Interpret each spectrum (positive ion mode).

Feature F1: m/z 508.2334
[131.0491,100] (C9H7O+);[137.0596,76] (C8H9O2+);[149.0596,16] (C9H9O2+);[151.0752,25] (C9H11O2+);[163.0753,24] (C10H11O2+);[166.0860,16] (C9H12NO2+);[201.0912,15] (C13H13O2+);[219.1014,62] (C13H15O3+);[325.1430,51] (C20H21O4+);[349.1429,35] (C22H21O4+)
Annotation?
Composition C29H34NO7+; not identified further. tR 284 s.

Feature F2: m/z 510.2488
[107.0493,30] (C7H7O+);[131.0491,30] (C9H7O+);[133.0647,16] (C9H9O+);[137.0596,100] (C8H9O2+);[149.0595,40] (C9H9O2+);[163.0751,39] (C10H11O2+);[166.0860,39] (C9H12NO2+);[203.1063,14] (C13H15O2+);[295.1324,15] (C19H19O3+);[327.1585,13] (C20H23O4+)
Annotation?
Likely formula C29H35NO7 ([M+H]+, ion C29H36NO7+). tR 292 s.
Chance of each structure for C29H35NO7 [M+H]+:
COc1cc(CC(CO)C(COC(=O)CC(N)c2ccccc2)Cc2ccc(O)c(OC)c2)ccc1O (in silico) (0.22)
none of these (0.78)

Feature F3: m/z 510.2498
[107.0493,31] (C7H7O+);[131.0490,30] (C9H7O+);[133.0647,18] (C9H9O+);[137.0596,100] (C8H9O2+);[149.0595,41] (C9H9O2+);[163.0751,40] (C10H11O2+);[166.0860,38] (C9H12NO2+);[203.1062,15] (C13H15O2+);[295.1325,17] (C19H19O3+);[327.1582,15] (C20H23O4+)
Annotation?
Likely formula C29H35NO7 ([M+H]+, ion C29H36NO7+). tR 291 s.
Chance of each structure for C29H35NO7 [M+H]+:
COc1cc(CC(CO)C(COC(=O)CC(N)c2ccccc2)Cc2ccc(O)c(OC)c2)ccc1O (in silico) (0.22)
none of these (0.78)

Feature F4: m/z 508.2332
[106.0656,4] (C7H8N+);[131.0491,42] (C9H7O+);[137.0596,39] (C8H9O2+);[149.0592,5] (C9H9O2+);[151.0752,5] (C9H11O2+);[189.0904,8] (C12H13O2+);[201.0909,6] (C13H13O2+);[219.1013,100] (C13H15O3+);[325.1428,12] (C20H21O4+);[349.1431,7] (C22H21O4+)
Which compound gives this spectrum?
Composition C29H34NO7+; not identified further. tR 278 s.

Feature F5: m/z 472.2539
[187.1117,9] (C13H15O+);[201.1269,10] (C14H17O+);[203.1429,3];[205.1222,5] (C13H17O2+);[219.1382,5] (C14H19O2+);[229.1217,25] (C15H17O2+);[247.1324,100] (C15H19O3+);[265.1430,11] (C15H21O4+);[310.1683,3];[431.1670,7]
Identity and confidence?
Likely formula C23H34O9 ([M+NH4]+, ion C23H38NO9+). Class: Prenol lipids. tR 277 s.

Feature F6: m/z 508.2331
[106.0653,3];[131.0491,29] (C9H7O+);[137.0595,14] (C8H9O2+);[151.0751,3];[189.0908,7] (C12H13O2+);[201.0905,4];[219.1013,100] (C13H15O3+);[325.1429,7] (C20H21O4+);[343.1525,3];[349.1431,4]
Identity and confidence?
Composition C29H34NO7+; not identified further. tR 275 s.

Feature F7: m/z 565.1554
[271.0603,6] (C15H11O5+);[283.0593,6] (C16H11O5+);[313.0702,52] (C17H13O6+);[337.0703,10] (C19H13O6+);[367.0804,11] (C20H15O7+);[379.0800,7];[397.0912,24] (C21H17O8+);[415.1017,46] (C21H19O9+);[433.1123,100] (C21H21O10+);[565.1530,40] (precursor)
Which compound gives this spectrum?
Likely formula C26H28O14 ([M+H]+, ion C26H29O14+). tR 267 s.
Chance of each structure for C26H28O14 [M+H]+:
O=c1cc(-c2ccc(O)cc2)oc2c(C3OC(CO)C(O)C(O)C3OC3OCC(O)C(O)C3O)c(O)cc(O)c12 (0.34)
Isovitexin 2''-O-arabinoside, O=c1cc(-c2ccc(O)cc2)oc2cc(O)c(C3OC(CO)C(O)C(O)C3OC3OCC(O)C(O)C3O)c(O)c12 (0.13)
none of these (0.53)

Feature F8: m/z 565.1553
[271.0594,8] (C15H11O5+);[283.0588,4];[313.0702,44] (C17H13O6+);[337.0701,11] (C19H13O6+);[367.0800,9] (C20H15O7+);[379.0790,7];[397.0907,20] (C21H17O8+);[415.1016,43] (C21H19O9+);[433.1122,100] (C21H21O10+);[565.1521,37] (precursor)
Best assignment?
Likely formula C26H28O14 ([M+H]+, ion C26H29O14+). tR 268 s.
Chance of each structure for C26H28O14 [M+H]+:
O=c1cc(-c2ccc(O)cc2)oc2c(C3OC(CO)C(O)C(O)C3OC3OCC(O)C(O)C3O)c(O)cc(O)c12 (0.34)
Isovitexin 2''-O-arabinoside, O=c1cc(-c2ccc(O)cc2)oc2cc(O)c(C3OC(CO)C(O)C(O)C3OC3OCC(O)C(O)C3O)c(O)c12 (0.13)
none of these (0.53)

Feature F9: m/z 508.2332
[106.0653,4];[131.0491,30] (C9H7O+);[137.0596,15] (C8H9O2+);[151.0752,3];[189.0908,7] (C12H13O2+);[201.0908,4];[219.1013,100] (C13H15O3+);[325.1426,7] (C20H21O4+);[343.1536,3];[349.1430,3]
What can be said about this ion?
Composition C29H34NO7+; not identified further. tR 273 s.

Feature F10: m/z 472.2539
[163.0750,2];[187.1113,8] (C13H15O+);[201.1271,10] (C14H17O+);[203.1430,2];[205.1220,6] (C13H17O2+);[211.1112,2];[219.1380,5] (C14H19O2+);[229.1219,25] (C15H17O2+);[247.1324,100] (C15H19O3+);[265.1430,12] (C15H21O4+)
Annotation?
Likely formula C23H34O9 ([M+NH4]+, ion C23H38NO9+). tR 276 s.

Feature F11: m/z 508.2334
[106.0653,3];[131.0491,31] (C9H7O+);[137.0596,18] (C8H9O2+);[151.0753,3];[189.0909,6] (C12H13O2+);[201.0907,4] (C13H13O2+);[219.1013,100] (C13H15O3+);[323.1279,3];[325.1429,6] (C20H21O4+);[349.1425,4]
What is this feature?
Composition C29H34NO7+; not identified further. tR 269 s.

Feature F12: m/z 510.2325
[85.0288,26] (C4H5O2+);[137.0596,44] (C8H9O2+);[151.0752,18] (C9H11O2+);[153.1272,54] (C10H17O+);[163.0751,61] (C10H11O2+);[177.0909,19] (C11H13O2+);[189.0909,26] (C12H13O2+);[283.1326,23] (C18H19O3+);[301.1428,100] (C18H21O4+);[317.1378,32] (C18H21O5+)
What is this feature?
Likely formula C25H32O10 ([M+NH4]+, ion C25H36NO10+). tR 271 s.
Chance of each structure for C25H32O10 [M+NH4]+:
Massonianoside B, COc1cc(C2Oc3c(O)cc(CCCO)cc3C2CO)ccc1OC1OC(C)C(O)C(O)C1O (0.29)
COc1cc(C2Oc3c(O)cc(CCCO)cc3C2COC2OC(C)C(O)C(O)C2O)ccc1O (0.10)
COc1cc(C2Oc3c(OC)cc(CCCO)cc3C2COC2OC(CO)C(O)C2O)ccc1O (0.09)
none of these (0.52)

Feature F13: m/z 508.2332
[106.0653,3];[131.0491,27] (C9H7O+);[137.0596,15] (C8H9O2+);[151.0750,3];[189.0907,7] (C12H13O2+);[201.0909,4] (C13H13O2+);[219.1013,100] (C13H15O3+);[323.1278,3];[325.1426,6] (C20H21O4+);[343.1537,3]
What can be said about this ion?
Composition C29H34NO7+; not identified further. tR 265 s.

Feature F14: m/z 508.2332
[106.0654,3];[131.0491,25] (C9H7O+);[137.0595,15] (C8H9O2+);[151.0752,4];[189.0907,6] (C12H13O2+);[201.0904,3];[219.1013,100] (C13H15O3+);[325.1434,6] (C20H21O4+);[343.1536,3];[349.1427,4]
What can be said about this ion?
Composition C29H34NO7+; not identified further. tR 267 s.

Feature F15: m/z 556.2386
[131.0490,21] (C9H7O+);[137.0597,9] (C8H9O2+);[163.0752,100] (C10H11O2+);[179.0699,14] (C10H11O3+);[181.0857,13] (C10H13O3+);[197.0806,24] (C10H13O4+);[207.1013,10] (C12H15O3+);[327.1215,31];[359.1488,25] (C20H23O6+);[377.1585,13] (C20H25O7+)
What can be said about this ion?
Likely formula C26H34O12 ([M+NH4]+, ion C26H38NO12+). Class: Lignan glycosides. tR 280 s.

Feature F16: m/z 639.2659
[152.0707,4] (C8H10NO2+);[196.0606,5] (C9H10NO4+);[263.1025,11] (C13H15N2O4+);[287.1026,8];[305.1127,100];[426.2015,55];[444.2120,14];[452.1815,6];[470.1918,5];[621.2549,5] (C35H36F3N2O5+ (loss of H2O))
Identity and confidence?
Formula C35H37F3N2O6 ([M+H]+), rings plus double bonds: 17. No structure assigned. tR 292 s.

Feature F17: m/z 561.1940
[159.0419,1] (C8H8NaO2+);[334.9507,1];[337.1248,2] (C15H22NaO7+);[365.1204,3] (C16H22NaO8+);[366.1276,21] (C16H23NaO8+•);[367.1357,2] (C16H24NaO8+);[399.1376,1];[523.8835,1];[531.1824,15] (C25H32NaO11+ (loss of CH2O));[561.1927,100] (precursor)
Annotation?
Likely formula C26H34O12 ([M+Na]+, ion C26H34NaO12+). tR 268 s.
Chance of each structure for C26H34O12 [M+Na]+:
COc1cc(C(=O)C(CO)Oc2ccc(CCCOC3OC(CO)C(O)C(O)C3O)cc2OC)ccc1O (in silico) (0.14)
none of these (0.86)

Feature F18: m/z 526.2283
[85.0288,6] (C4H5O2+);[131.0490,26] (C9H7O+);[137.0596,12] (C8H9O2+);[147.0440,5] (C9H7O2+);[151.0753,5] (C9H11O2+);[163.0751,100] (C10H11O2+);[175.0750,10] (C11H11O2+);[193.0857,43] (C11H13O3+);[299.1277,7] (C18H19O4+);[317.1378,22] (C18H21O5+)
Identity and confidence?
Likely formula C25H32O11 ([M+NH4]+, ion C25H36NO11+). tR 282 s.
Chance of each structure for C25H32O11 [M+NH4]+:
4,7'-Epoxy-3'-methoxy-4',5,9,9'-lignanetetrol 9'-glucoside, COc1cc(C2Oc3c(O)cc(CCCO)cc3C2COC2OC(CO)C(O)C(O)C2O)ccc1O (0.06)
COc1cc(C2Oc3cc(CCCO)ccc3OC2COC2OC(CO)C(O)C(O)C2O)ccc1O (in silico) (0.04)
none of these (0.90)

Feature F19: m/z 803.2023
[147.0439,100] (C9H7O2+);[165.0551,5] (C9H9O3+);[177.0544,35] (C10H9O3+);[291.0866,5] (C15H15O6+);[303.0498,15] (C15H11O7+);[309.0963,4];[321.0975,3];[333.0597,73] (C16H13O8+);[334.9196,3];[746.3002,3]
Annotation?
Likely formula C37H38O20 ([M+H]+, ion C37H39O20+). Class: Flavonoids. tR 292 s.

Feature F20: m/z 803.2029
[147.0439,100] (C9H7O2+);[165.0543,7] (C9H9O3+);[177.0544,22] (C10H9O3+);[291.0862,9] (C15H15O6+);[303.0499,7] (C15H11O7+);[309.0963,7] (C15H17O7+);[321.0964,2];[333.0599,79] (C16H13O8+);[339.1071,2];[375.0704,2]
Annotation?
Composition C37H39O20+; not identified further. Class: Flavonoids. tR 291 s.

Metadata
Organism: Larix laricina
Mass spectrometer: Orbitrap Fusion
Material: leaf
Setting: botanical garden, adult live plants
Project: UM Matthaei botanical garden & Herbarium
